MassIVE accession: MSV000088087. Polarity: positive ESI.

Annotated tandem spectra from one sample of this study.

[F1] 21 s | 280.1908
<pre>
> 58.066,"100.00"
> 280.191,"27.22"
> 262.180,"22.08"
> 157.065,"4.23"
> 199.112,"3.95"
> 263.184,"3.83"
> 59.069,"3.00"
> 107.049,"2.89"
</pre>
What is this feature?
Likely formula C16H25NO3 ([M+H]+, ion C16H26NO3+). Confidence 0.99.
Annotated peaks: 280.191 = precursor | 262.180 = C16H24NO2+ (H2O lost) | 58.066 = C3H8N+
Candidates for C16H25NO3 [M+H]+, with the chance of each: 0.13 Axomadol, COc1cccc(C2(O)CC(O)CCC2CN(C)C)c1 | 0.08 CN(C)CC(c1ccc(O)cc1)C1(O)CCCC(O)C1 | 0.04 CN(C)CC(c1ccc(O)cc1)C1(O)CCC(O)CC1 | 0.75 something else

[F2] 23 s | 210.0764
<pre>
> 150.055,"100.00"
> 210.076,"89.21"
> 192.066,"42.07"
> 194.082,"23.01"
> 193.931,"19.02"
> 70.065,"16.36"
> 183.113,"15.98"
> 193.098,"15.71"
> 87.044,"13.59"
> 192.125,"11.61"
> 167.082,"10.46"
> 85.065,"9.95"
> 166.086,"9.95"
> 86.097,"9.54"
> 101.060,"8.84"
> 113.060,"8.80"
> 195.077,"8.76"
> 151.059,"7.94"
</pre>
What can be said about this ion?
Likely formula C10H11NO4 ([M+H]+, ion C10H12NO4+). Confidence 0.84.
Annotated peaks: 210.076 = precursor | 192.066 = C10H10NO3+ (H2O lost) | 166.086 = C9H12NO2+ (CO2 lost) | 150.055 = C8H8NO2+ (C2H4O2 lost) | 113.060 = C6H9O2+ (C4H3NO2 lost) | 101.060 = C5H9O2+ | 87.044 = C4H7O2+ | 85.065 = C5H9O+ | 70.065 = C4H8N+

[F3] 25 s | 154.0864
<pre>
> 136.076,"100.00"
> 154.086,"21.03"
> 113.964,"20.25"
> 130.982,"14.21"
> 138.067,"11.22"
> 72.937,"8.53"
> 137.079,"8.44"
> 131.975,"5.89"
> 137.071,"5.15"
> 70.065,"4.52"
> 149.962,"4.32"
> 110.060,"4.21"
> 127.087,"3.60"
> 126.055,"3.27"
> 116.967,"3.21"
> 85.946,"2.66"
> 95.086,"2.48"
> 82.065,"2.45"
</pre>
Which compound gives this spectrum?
Ion formula C8H12NO2+; adduct and structure open. Confidence 1.00.
Annotated peaks: 154.086 = precursor | 136.076 = C8H10NO+ (H2O lost) | 110.060 = C6H8NO+ (C2H4O lost) | 70.065 = C4H8N+ (C4H4O2 lost)
Candidates for C8H11NO2 [M+H]+, with the chance of each: 0.06 4-Deoxypyridoxine, Cc1ncc(CO)c(C)c1O | 0.04 2-(hydroxymethyl)-3,5-dimethyl-3H-pyridin-4-one, CC1=CN=C(CO)C(C)C1=O | 0.90 something else

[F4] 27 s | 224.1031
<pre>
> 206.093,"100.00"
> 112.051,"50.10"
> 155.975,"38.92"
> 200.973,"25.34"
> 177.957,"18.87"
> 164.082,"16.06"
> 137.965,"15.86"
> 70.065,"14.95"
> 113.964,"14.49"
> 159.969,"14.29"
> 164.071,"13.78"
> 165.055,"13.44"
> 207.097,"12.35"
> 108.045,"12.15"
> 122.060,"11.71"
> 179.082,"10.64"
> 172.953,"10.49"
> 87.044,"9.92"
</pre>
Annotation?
Ion formula C10H14N3O3+; adduct and structure open. Confidence 0.97.
Annotated peaks: 206.093 = C10H12N3O2+ (H2O lost) | 179.082 = C9H11N2O2+ (CH3NO lost) | 165.055 = C9H9O3+ (CH5N3 lost) | 164.082 = C8H10N3O+ (C2H4O2 lost) | 164.071 = C9H10NO2+ (CH4N2O lost) | 122.060 = C7H8NO+ | 112.051 = C4H6N3O+ | 108.045 = C6H6NO+ | 87.044 = C4H7O2+ | 70.065 = C4H8N+

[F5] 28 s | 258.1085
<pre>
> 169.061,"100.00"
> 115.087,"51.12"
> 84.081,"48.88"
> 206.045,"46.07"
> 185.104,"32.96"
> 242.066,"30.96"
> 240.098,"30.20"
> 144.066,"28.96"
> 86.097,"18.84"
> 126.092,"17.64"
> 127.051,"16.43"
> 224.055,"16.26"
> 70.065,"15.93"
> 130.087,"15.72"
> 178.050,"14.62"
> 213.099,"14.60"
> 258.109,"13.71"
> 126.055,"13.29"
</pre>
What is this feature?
Best ion formula, uncertain: C10H16N3O5+. Confidence 0.66.
Annotated peaks: 258.109 = precursor | 240.098 = C10H14N3O4+ (H2O lost) | 178.050 = C9H8NO3+ (CH8N2O2 lost) | 169.061 = C7H9N2O3+ (C3H7NO2 lost) | 144.066 = C6H10NO3+ | 130.087 = C6H12NO2+ | 127.051 = C5H7N2O2+ | 126.092 = C7H12NO+ | 126.055 = C6H8NO2+ | 115.087 = C5H11N2O+ | 86.097 = C5H12N+ | 84.081 = C5H10N+ | 70.065 = C4H8N+

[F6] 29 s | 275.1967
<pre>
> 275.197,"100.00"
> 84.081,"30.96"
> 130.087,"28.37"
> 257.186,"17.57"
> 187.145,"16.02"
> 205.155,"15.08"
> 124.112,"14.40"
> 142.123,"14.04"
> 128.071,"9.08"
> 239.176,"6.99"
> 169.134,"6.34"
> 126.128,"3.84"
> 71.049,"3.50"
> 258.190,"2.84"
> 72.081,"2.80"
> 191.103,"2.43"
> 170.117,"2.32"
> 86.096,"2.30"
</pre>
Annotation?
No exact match. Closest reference: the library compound, CC(=O)NC(CCCCNC(C)CO)C(=O)O ([M+H]+ 247.1652), shifted by +28.0313 (+C2H4). So [M+H]+ of C13H26N2O4. The link is tentative.
Annotated peaks: 275.197 = precursor | 257.186 = C13H25N2O3+ (H2O lost) | 239.176 = C13H23N2O2+ (2 H2O lost) | 205.155 = C9H21N2O3+ (C4H6O lost) | 187.145 = C9H19N2O2+ (C4H8O2 lost) | 170.117 = C9H16NO2+ | 169.134 = C9H17N2O+ | 142.123 = C8H16NO+ | 130.087 = C6H12NO2+ | 126.128 = C8H16N+ | 124.112 = C8H14N+ | 86.096 = C5H12N+ | 84.081 = C5H10N+

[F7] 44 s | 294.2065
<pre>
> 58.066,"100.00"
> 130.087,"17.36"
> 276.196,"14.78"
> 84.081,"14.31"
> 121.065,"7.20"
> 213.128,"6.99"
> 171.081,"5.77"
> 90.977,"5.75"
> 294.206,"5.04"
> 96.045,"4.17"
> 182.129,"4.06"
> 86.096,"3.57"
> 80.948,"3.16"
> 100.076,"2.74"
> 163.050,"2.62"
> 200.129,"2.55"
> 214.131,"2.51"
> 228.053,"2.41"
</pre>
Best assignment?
Ion formula C17H28NO3+; adduct and structure open. Confidence 1.00.
Annotated peaks: 294.206 = precursor | 276.196 = C17H26NO2+ (H2O lost) | 213.128 = C15H17O+ (C2H11NO2 lost) | 130.087 = C6H12NO2+ | 121.065 = C8H9O+ | 96.045 = C5H6NO+ | 84.081 = C5H10N+ | 58.066 = C3H8N+

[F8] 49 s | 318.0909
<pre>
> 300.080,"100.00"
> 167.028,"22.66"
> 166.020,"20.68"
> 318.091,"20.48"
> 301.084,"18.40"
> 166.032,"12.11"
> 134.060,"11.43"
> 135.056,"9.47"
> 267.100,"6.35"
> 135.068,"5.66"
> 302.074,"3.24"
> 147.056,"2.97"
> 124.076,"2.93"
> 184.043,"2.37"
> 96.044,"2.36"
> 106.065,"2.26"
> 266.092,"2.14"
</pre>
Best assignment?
Likely formula C15H15N3O3S ([M+H]+, ion C15H16N3O3S+). Confidence 0.86.
Annotated peaks: 318.091 = precursor | 300.080 = C15H14N3O2S+ (H2O lost) | 167.028 = C7H7N2OS+ | 166.032 = C8H8NOS+ | 166.020 = C7H6N2OS+• | 135.056 = C7H7N2O+ | 134.060 = C8H8NO+
Candidates for C15H15N3O3S [M+H]+, with the chance of each: 0.10 Cc1c(CSc2nc3ccc(O)cc3[nH]2)[nH]cc(CO)c1=O (in silico) | 0.90 something else

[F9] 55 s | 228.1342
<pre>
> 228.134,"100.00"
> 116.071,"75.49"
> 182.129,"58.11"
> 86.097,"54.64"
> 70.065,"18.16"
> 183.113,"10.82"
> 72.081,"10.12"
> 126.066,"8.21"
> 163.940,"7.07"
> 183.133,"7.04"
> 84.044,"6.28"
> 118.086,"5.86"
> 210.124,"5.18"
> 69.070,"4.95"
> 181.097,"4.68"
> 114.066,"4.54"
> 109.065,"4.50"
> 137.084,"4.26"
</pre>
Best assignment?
Likely formula C10H17N3O3 ([M+H]+, ion C10H18N3O3+). Class: Carboxylic acids and derivatives. Confidence 0.77.
Annotated peaks: 228.134 = precursor | 210.124 = C10H16N3O2+ (H2O lost) | 183.113 = C9H15N2O2+ (CH3NO lost) | 182.129 = C9H16N3O+ (CH2O2 lost) | 181.097 = C9H13N2O2+ (CH5NO lost) | 126.066 = C5H8N3O+ | 118.086 = C5H12NO2+ | 116.071 = C5H10NO2+ | 114.066 = C4H8N3O+ | 109.065 = C7H9O+ | 86.097 = C5H12N+ | 84.044 = C4H6NO+ | 72.081 = C4H10N+ | 70.065 = C4H8N+ | 69.070 = C5H9+
Candidates for C10H17N3O3 [M+H]+, with the chance of each: 0.19 CCC(C)C(NC(=O)C=CC(=N)N)C(=O)O (in silico) | 0.81 something else

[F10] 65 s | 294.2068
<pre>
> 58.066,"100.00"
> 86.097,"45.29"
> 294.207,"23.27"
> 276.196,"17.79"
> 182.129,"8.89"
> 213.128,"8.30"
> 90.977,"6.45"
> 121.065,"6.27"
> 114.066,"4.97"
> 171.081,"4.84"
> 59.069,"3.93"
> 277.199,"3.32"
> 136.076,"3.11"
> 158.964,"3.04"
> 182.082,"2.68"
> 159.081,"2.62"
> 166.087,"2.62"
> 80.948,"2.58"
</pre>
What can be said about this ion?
Ion formula C17H28NO3+; adduct and structure open. Confidence 1.00.
Annotated peaks: 294.207 = precursor | 276.196 = C17H26NO2+ (H2O lost) | 213.128 = C15H17O+ (C2H11NO2 lost) | 121.065 = C8H9O+ | 86.097 = C5H12N+ | 58.066 = C3H8N+

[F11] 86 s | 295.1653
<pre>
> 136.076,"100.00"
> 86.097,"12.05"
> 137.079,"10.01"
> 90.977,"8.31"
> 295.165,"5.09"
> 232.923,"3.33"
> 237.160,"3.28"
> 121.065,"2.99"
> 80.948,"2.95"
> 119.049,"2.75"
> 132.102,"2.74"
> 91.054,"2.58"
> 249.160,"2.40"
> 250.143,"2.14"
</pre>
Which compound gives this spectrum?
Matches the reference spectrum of H-Tyr-Ile-OH. Formula C15H22N2O4, ion [M+H]+, structure C(NC(=O)C(N)Cc1ccc(O)cc1)(C(=O)O)C(C)CC. Could also be H-Tyr-Leu-OH (CC(C)CC(NC(=O)C(N)Cc1ccc(O)cc1)C(=O)O).
Annotated peaks: 295.165 = precursor | 250.143 = C14H20NO3+ (CH3NO lost) | 249.160 = C14H21N2O2+ (CH2O2 lost) | 136.076 = C8H10NO+ | 132.102 = C6H14NO2+ | 121.065 = C8H9O+ | 119.049 = C8H7O+ | 91.054 = C7H7+ | 86.097 = C5H12N+

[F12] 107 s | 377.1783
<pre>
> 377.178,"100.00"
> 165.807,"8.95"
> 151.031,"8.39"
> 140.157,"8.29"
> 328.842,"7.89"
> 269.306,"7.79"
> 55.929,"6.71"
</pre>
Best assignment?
Unassigned.

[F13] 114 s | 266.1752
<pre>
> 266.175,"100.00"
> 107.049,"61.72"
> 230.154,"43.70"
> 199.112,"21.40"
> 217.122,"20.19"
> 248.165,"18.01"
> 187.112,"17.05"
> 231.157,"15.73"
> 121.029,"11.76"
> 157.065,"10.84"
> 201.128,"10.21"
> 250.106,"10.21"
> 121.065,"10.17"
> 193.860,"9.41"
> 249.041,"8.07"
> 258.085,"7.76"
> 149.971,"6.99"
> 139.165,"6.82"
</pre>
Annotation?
Ion formula C15H24NO3+; adduct and structure open. Confidence 0.98.
Annotated peaks: 266.175 = precursor | 248.165 = C15H22NO2+ (H2O lost) | 230.154 = C15H20NO+ (2 H2O lost) | 217.122 = C14H17O2+ (CH7NO lost) | 201.128 = C14H17O+ (CH7NO2 lost) | 199.112 = C14H15O+ (CH9NO2 lost) | 187.112 = C13H15O+ (C2H9NO2 lost) | 121.065 = C8H9O+ | 121.029 = C7H5O2+ | 107.049 = C7H7O+

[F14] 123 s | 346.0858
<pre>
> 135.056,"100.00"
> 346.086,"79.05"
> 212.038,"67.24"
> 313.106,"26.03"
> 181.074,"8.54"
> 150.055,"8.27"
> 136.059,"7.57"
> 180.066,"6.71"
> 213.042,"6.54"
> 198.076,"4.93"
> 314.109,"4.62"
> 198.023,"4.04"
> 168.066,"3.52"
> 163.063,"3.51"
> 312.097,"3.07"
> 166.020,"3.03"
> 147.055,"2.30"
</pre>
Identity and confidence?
Likely formula C16H15N3O4S ([M+H]+, ion C16H16N3O4S+). Confidence 0.99.
Annotated peaks: 346.086 = precursor | 313.106 = C16H15N3O4+• | 212.038 = C9H10NO3S+ | 198.076 = C9H12NO4+ | 198.023 = C8H8NO3S+ | 180.066 = C9H10NO3+ | 150.055 = C8H8NO2+ | 135.056 = C7H7N2O+
Candidates for C16H15N3O4S [M+H]+, with the chance of each: 0.19 COc1c(C(=O)O)cnc(CSc2nc3ccc(O)cc3[nH]2)c1C (in silico) | 0.81 something else

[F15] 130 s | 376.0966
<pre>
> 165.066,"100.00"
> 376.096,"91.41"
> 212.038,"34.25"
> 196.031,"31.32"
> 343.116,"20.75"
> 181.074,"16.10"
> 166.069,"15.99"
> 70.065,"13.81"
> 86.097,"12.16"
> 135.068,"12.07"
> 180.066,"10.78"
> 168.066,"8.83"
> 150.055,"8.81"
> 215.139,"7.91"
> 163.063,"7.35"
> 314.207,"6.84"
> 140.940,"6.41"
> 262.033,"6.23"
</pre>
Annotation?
Likely formula C17H17N3O5S ([M+H]+, ion C17H18N3O5S+). Class: Benzimidazoles. Confidence 0.90.
Annotated peaks: 376.096 = precursor | 343.116 = C17H17N3O5+• | 212.038 = C9H10NO3S+ | 181.074 = C9H11NO3+• | 180.066 = C9H10NO3+ | 168.066 = C8H10NO3+ | 165.066 = C8H9N2O2+ | 150.055 = C8H8NO2+ | 135.068 = C8H9NO+• | 86.097 = C5H12N+ | 70.065 = C4H8N+

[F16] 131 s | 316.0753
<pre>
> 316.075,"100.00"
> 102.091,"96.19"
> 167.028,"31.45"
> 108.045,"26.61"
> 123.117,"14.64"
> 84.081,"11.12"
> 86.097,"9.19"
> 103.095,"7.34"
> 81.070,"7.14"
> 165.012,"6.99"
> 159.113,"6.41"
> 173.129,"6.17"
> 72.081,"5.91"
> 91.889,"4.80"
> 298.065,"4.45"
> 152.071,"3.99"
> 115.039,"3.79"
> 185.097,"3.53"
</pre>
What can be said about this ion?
Formula only (level 4): C15H13N3O3S, [M+H]+.
Annotated peaks: 316.075 = precursor | 298.065 = C15H12N3O2S+ (H2O lost) | 167.028 = C7H7N2OS+ | 165.012 = C7H5N2OS+ | 152.071 = C8H10NO2+ | 108.045 = C6H6NO+ | 81.070 = C6H9+

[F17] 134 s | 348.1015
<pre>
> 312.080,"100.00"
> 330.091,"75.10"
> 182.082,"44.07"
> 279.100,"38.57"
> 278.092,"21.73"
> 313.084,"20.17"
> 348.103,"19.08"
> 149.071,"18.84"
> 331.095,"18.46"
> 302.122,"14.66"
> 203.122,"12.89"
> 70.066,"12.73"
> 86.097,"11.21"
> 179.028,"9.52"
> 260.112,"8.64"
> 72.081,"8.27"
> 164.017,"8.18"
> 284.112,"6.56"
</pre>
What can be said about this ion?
Likely formula C16H17N3O4S ([M+H]+, ion C16H18N3O4S+). Confidence 0.96.
Annotated peaks: 348.103 = precursor | 330.091 = C16H16N3O3S+ (H2O lost) | 312.080 = C16H14N3O2S+ (2 H2O lost) | 279.100 = C16H13N3O2+• | 278.092 = C16H12N3O2+ (H6O2S lost) | 260.112 = C15H18NOS+ (CN2O3 lost) | 182.082 = C9H12NO3+ | 179.028 = C8H7N2OS+ | 164.017 = C8H6NOS+ | 149.071 = C8H9N2O+ | 86.097 = C5H12N+ | 72.081 = C4H10N+ | 70.066 = C4H8N+

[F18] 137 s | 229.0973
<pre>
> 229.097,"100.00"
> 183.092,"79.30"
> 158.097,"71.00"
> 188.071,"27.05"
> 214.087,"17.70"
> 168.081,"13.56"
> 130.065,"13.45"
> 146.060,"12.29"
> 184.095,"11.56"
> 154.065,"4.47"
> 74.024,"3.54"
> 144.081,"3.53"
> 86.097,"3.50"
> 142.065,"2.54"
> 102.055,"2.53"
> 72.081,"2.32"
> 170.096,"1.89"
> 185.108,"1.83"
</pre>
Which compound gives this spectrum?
Ion formula C13H13N2O2+; adduct and structure open. Confidence 1.00.
Annotated peaks: 229.097 = precursor | 188.071 = C11H10NO2+ (C2H3N lost) | 183.092 = C12H11N2+ (CH2O2 lost) | 168.081 = C12H10N+ (CH3NO2 lost) | 158.097 = C11H12N+ (C2HNO2 lost) | 154.065 = C11H8N+ (C2H5NO2 lost) | 146.060 = C9H8NO+ (C4H5NO lost) | 144.081 = C10H10N+ (C3H3NO2 lost) | 130.065 = C9H8N+ (C4H5NO2 lost) | 74.024 = C2H4NO2+

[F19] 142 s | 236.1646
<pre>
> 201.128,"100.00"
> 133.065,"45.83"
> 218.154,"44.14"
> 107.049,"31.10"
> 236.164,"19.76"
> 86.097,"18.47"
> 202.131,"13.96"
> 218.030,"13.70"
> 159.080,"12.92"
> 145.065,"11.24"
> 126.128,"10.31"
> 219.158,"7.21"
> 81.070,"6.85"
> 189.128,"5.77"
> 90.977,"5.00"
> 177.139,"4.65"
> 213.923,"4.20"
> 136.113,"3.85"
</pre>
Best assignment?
C14H21NO2, [M+H]+: NCC(c1ccc(O)cc1)C1(O)CCCCC1 or an isomer (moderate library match).
Annotated peaks: 236.164 = precursor | 218.154 = C14H20NO+ (H2O lost) | 201.128 = C14H17O+ (H2O + NH3 lost) | 189.128 = C13H17O+ (CH5NO lost) | 159.080 = C11H11O+ (C3H11NO lost) | 133.065 = C9H9O+ | 107.049 = C7H7O+ | 81.070 = C6H9+

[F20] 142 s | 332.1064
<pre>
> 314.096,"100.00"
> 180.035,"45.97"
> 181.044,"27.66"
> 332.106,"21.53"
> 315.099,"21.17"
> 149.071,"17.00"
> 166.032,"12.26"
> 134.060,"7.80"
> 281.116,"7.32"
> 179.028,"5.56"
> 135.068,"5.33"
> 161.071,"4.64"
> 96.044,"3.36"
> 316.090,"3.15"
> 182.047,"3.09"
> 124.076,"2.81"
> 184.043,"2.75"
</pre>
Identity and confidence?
Likely formula C16H17N3O3S ([M+H]+, ion C16H18N3O3S+). Confidence 1.00.
Annotated peaks: 332.106 = precursor | 314.096 = C16H16N3O2S+ (H2O lost) | 181.044 = C8H9N2OS+ | 180.035 = C8H8N2OS+• | 179.028 = C8H7N2OS+ | 166.032 = C8H8NOS+ | 161.071 = C9H9N2O+ | 149.071 = C8H9N2O+ | 134.060 = C8H8NO+
Candidates for C16H17N3O3S [M+H]+, with the chance of each: 0.16 COc1ccc2nc(SCc3[nH]cc(C)c(=O)c3CO)[nH]c2c1 (in silico) | 0.05 COc1ccc2nc(S(=O)Cc3[nH]cc(C)c(=O)c3C)[nH]c2c1 | 0.79 something else

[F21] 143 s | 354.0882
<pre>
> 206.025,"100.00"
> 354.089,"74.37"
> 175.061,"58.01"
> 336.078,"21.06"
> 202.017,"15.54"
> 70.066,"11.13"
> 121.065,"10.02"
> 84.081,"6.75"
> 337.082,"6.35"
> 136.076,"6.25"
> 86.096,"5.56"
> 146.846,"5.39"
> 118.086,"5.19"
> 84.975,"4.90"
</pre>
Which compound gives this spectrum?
Likely formula C16H17N3O3S ([M+Na]+, ion C16H17N3NaO3S+). Another ion of the same compound would help confirm this. Confidence 0.93.
Annotated peaks: 354.089 = precursor | 336.078 = C16H15N3NaO2S+ (H2O lost) | 202.017 = C8H7N2NaOS+• | 175.061 = C8H10NNaO2+• | 136.076 = C8H10NO+ | 121.065 = C8H9O+ | 118.086 = C5H12NO2+ | 86.096 = C5H12N+ | 84.975 = C3HOS+ | 84.081 = C5H10N+ | 70.066 = C4H8N+

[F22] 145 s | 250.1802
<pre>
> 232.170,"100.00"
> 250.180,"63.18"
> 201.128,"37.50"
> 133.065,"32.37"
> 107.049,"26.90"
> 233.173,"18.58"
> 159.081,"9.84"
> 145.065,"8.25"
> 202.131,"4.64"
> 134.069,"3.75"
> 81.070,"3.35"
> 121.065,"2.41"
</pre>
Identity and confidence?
Level 2: N,O-Didesvenlafaxine | C15H23NO2 | [M+H]+ | CNCC(c1ccc(O)cc1)C1(O)CCCCC1 A positional isomer or stereoisomer could give the same spectrum.
Annotated peaks: 250.180 = precursor | 232.170 = C15H22NO+ (H2O lost) | 201.128 = C14H17O+ (CH7NO lost) | 133.065 = C9H9O+ | 121.065 = C8H9O+ | 107.049 = C7H7O+ | 81.070 = C6H9+

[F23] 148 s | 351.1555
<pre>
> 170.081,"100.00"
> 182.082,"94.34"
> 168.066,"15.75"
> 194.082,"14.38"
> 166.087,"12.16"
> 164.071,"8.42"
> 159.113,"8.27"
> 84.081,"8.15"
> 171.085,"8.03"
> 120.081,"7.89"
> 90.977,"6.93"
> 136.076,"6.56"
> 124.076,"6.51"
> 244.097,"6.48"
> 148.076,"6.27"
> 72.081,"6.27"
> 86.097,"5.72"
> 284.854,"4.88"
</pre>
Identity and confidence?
Formula only (level 4): C17H22N2O6, [M+H]+.
Annotated peaks: 244.097 = C14H14NO3+ | 194.082 = C10H12NO3+ | 182.082 = C9H12NO3+ | 170.081 = C8H12NO3+ | 168.066 = C8H10NO3+ | 166.087 = C9H12NO2+ | 164.071 = C9H10NO2+ | 159.113 = C7H15N2O2+ | 148.076 = C9H10NO+ | 136.076 = C8H10NO+ | 124.076 = C7H10NO+ | 120.081 = C8H10N+ | 86.097 = C5H12N+ | 84.081 = C5H10N+ | 72.081 = C4H10N+

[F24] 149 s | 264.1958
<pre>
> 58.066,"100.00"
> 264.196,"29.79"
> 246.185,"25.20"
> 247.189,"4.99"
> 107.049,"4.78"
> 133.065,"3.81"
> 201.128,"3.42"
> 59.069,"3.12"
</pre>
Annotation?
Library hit: Desvenlafaxine; C16H25NO2; [M+H]+; CN(C)CC(c1ccc(O)cc1)C1(O)CCCCC1.
Annotated peaks: 264.196 = precursor | 246.185 = C16H24NO+ (H2O lost) | 201.128 = C14H17O+ (C2H9NO lost) | 133.065 = C9H9O+ | 107.049 = C7H7O+ | 58.066 = C3H8N+ dimethyliminium

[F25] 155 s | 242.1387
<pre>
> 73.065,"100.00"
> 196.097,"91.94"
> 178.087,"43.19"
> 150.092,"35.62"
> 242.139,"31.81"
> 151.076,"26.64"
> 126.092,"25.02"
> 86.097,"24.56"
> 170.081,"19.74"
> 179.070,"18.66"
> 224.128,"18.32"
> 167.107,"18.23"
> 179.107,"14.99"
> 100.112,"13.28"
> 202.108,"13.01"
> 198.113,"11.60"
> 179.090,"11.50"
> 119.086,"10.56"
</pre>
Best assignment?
Likely formula C12H19NO4 ([M+H]+, ion C12H20NO4+). Confidence 0.85.
Annotated peaks: 242.139 = precursor | 224.128 = C12H18NO3+ (H2O lost) | 202.108 = C9H16NO4+ (C3H4 lost) | 198.113 = C10H16NO3+ (C2H4O lost) | 196.097 = C10H14NO3+ (C2H6O lost) | 179.107 = C11H15O2+ (CH5NO2 lost) | 179.070 = C10H11O3+ (C2H9NO lost) | 178.087 = C10H12NO2+ (C2H8O2 lost) | 170.081 = C8H12NO3+ (C4H8O lost) | 167.107 = C10H15O2+ (C2H5NO2 lost) | 151.076 = C9H11O2+ (C3H9NO2 lost) | 150.092 = C9H12NO+ (C3H8O3 lost) | 126.092 = C7H12NO+ | 119.086 = C9H11+ | 100.112 = C6H14N+ | 86.097 = C5H12N+ | 73.065 = C4H9O+

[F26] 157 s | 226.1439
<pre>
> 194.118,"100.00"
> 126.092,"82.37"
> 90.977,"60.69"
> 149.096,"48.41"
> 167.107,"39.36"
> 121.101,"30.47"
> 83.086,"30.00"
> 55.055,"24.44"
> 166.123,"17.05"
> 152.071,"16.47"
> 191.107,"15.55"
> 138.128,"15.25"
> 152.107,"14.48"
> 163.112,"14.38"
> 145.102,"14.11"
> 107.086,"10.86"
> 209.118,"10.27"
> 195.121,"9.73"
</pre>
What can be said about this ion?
Ion formula C12H20NO3+; adduct and structure open. Confidence 0.99.
Annotated peaks: 209.118 = C12H17O3+ (NH3 lost) | 194.118 = C11H16NO2+ (CH4O lost) | 191.107 = C12H15O2+ (H2O + NH3 lost) | 167.107 = C10H15O2+ (C2H5NO lost) | 166.123 = C10H16NO+ (C2H4O2 lost) | 163.112 = C11H15O+ (CH5NO2 lost) | 152.107 = C9H14NO+ (C3H6O2 lost) | 152.071 = C8H10NO2+ (C4H10O lost) | 149.096 = C10H13O+ (C2H7NO2 lost) | 145.102 = C11H13+ (CH7NO3 lost) | 138.128 = C9H16N+ (C3H4O3 lost) | 126.092 = C7H12NO+ | 121.101 = C9H13+ | 107.086 = C8H11+ | 83.086 = C6H11+ | 55.055 = C4H7+

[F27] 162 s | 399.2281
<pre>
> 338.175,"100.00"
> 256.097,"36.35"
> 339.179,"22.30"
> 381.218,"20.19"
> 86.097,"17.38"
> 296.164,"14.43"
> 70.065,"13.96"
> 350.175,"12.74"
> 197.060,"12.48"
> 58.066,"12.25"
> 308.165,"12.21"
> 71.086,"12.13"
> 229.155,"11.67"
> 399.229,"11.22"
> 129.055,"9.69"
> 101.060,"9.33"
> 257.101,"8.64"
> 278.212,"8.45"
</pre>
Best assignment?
Likely formula C23H30N2O4 ([M+H]+, ion C23H31N2O4+). Confidence 0.78.
Annotated peaks: 399.229 = precursor | 381.218 = C23H29N2O3+ (H2O lost) | 350.175 = C22H24NO3+ (CH7NO lost) | 338.175 = C21H24NO3+ (C2H7NO lost) | 308.165 = C20H22NO2+ (C3H9NO2 lost) | 296.164 = C19H22NO2+ | 278.212 = C17H28NO2+ | 256.097 = C15H14NO3+ | 229.155 = C11H21N2O3+ | 197.060 = C13H9O2+ | 129.055 = C6H9O3+ | 101.060 = C5H9O2+ | 86.097 = C5H12N+ | 71.086 = C5H11+ | 70.065 = C4H8N+ | 58.066 = C3H8N+

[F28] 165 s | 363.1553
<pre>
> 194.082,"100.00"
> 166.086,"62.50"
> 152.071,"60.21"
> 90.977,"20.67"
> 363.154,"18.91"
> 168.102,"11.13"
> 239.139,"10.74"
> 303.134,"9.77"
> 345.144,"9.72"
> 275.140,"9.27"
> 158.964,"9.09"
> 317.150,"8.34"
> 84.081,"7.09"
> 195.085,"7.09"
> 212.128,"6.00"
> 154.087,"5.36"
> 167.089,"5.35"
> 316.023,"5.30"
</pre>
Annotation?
Best ion formula, uncertain: C18H23N2O6+. Confidence 0.51.
Annotated peaks: 363.154 = precursor | 317.150 = C17H21N2O4+ (CH2O2 lost) | 303.134 = C16H19N2O4+ (C2H4O2 lost) | 275.140 = C15H19N2O3+ (C3H4O3 lost) | 239.139 = C12H19N2O3+ | 212.128 = C11H18NO3+ | 194.082 = C10H12NO3+ | 168.102 = C9H14NO2+ | 166.086 = C9H12NO2+ | 154.087 = C8H12NO2+ | 152.071 = C8H10NO2+ | 84.081 = C5H10N+

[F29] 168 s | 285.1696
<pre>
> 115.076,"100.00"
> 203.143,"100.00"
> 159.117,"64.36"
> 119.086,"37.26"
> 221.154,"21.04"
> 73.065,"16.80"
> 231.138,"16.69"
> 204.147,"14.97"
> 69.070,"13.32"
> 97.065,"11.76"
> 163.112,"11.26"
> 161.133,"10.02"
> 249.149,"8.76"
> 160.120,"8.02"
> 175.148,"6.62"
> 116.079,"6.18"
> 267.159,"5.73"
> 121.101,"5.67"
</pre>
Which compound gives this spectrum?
Ion formula C15H25O5+; adduct and structure open. Confidence 0.99.
Annotated peaks: 267.159 = C15H23O4+ (H2O lost) | 249.149 = C15H21O3+ (2 H2O lost) | 231.138 = C15H19O2+ (3 H2O lost) | 221.154 = C14H21O2+ (CH2O2 + H2O lost) | 203.143 = C14H19O+ (CH6O4 lost) | 175.148 = C13H19+ | 163.112 = C11H15O+ | 161.133 = C12H17+ | 159.117 = C12H15+ | 121.101 = C9H13+ | 119.086 = C9H11+ | 115.076 = C6H11O2+ | 97.065 = C6H9O+ | 73.065 = C4H9O+ | 69.070 = C5H9+
